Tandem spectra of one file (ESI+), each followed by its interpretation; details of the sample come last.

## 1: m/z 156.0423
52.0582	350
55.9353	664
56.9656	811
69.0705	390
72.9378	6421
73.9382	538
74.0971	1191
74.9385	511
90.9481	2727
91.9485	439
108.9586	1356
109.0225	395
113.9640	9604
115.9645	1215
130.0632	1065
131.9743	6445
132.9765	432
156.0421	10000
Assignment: Unknown. RT 1.5 min.

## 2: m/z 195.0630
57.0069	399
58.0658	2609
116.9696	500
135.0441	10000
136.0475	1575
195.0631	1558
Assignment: No confident match or formula. RT 2.1 min.

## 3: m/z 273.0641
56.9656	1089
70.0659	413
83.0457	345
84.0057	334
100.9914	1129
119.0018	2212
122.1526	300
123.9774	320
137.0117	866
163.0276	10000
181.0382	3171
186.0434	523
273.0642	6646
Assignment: Unknown. RT 2.2 min.

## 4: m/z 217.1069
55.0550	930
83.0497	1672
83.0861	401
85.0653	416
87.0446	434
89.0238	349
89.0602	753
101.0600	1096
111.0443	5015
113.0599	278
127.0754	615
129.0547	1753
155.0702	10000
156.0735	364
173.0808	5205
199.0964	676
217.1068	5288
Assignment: Composition C10H17O5+; not identified further. Estimated probability 0.99. RT 3.4 min.
Assigned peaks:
- 55.0550 = C4H7+
- 83.0497 = C5H7O+
- 83.0861 = C6H11+
- 85.0653 = C5H9O+
- 87.0446 = C4H7O2+
- 89.0602 = C4H9O2+
- 101.0600 = C5H9O2+
- 111.0443 = C6H7O2+
- 127.0754 = C7H11O2+ (loss of C3H6O3)
- 129.0547 = C6H9O3+ (loss of C4H8O2)
- 155.0702 = C8H11O3+ (loss of C2H6O2)
- 173.0808 = C8H13O4+ (loss of C2H4O)
- 199.0964 = C10H15O4+ (loss of H2O)
- 217.1068 = C10H17O5+ (precursor)

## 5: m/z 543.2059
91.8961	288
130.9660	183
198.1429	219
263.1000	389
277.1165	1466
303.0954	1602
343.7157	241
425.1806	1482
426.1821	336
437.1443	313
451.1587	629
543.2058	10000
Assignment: No confident match or formula. RT 3.4 min.

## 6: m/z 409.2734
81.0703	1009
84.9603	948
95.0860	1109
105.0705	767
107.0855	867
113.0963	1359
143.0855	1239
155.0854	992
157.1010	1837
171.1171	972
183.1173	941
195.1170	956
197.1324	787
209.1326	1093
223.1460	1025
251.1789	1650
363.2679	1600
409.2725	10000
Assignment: The ion is best explained as C27H37O3+. RT 3.5 min.
Assigned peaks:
- 81.0703 = C6H9+
- 95.0860 = C7H11+
- 105.0705 = C8H9+
- 107.0855 = C8H11+
- 113.0963 = C7H13O+
- 143.0855 = C11H11+
- 155.0854 = C12H11+
- 157.1010 = C12H13+
- 171.1171 = C13H15+
- 183.1173 = C14H15+
- 195.1170 = C15H15+
- 197.1324 = C15H17+
- 209.1326 = C16H17+
- 251.1789 = C19H23+
- 363.2679 = C26H35O+ (loss of CH2O2)
- 409.2725 = C27H37O3+ (precursor)

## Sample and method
Source: Rattus norvegicus
Mass spectrometer: Q Exactive
Study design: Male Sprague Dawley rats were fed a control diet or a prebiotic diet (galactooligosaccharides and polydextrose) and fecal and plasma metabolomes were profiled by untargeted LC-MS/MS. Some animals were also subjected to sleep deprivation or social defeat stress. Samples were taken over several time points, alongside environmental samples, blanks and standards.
Sleep: sleep deprivation
Treatment: control diet
Time: time point 3
Latitude and longitude as deposited: 42.06 N, 87.67 W
Strain: Sprague Dawley
Extract: methanol-water methanol-water (1:1)
Material: feces
Method: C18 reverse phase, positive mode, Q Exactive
Title: ONR Primary - Stool and Plasma
Tags: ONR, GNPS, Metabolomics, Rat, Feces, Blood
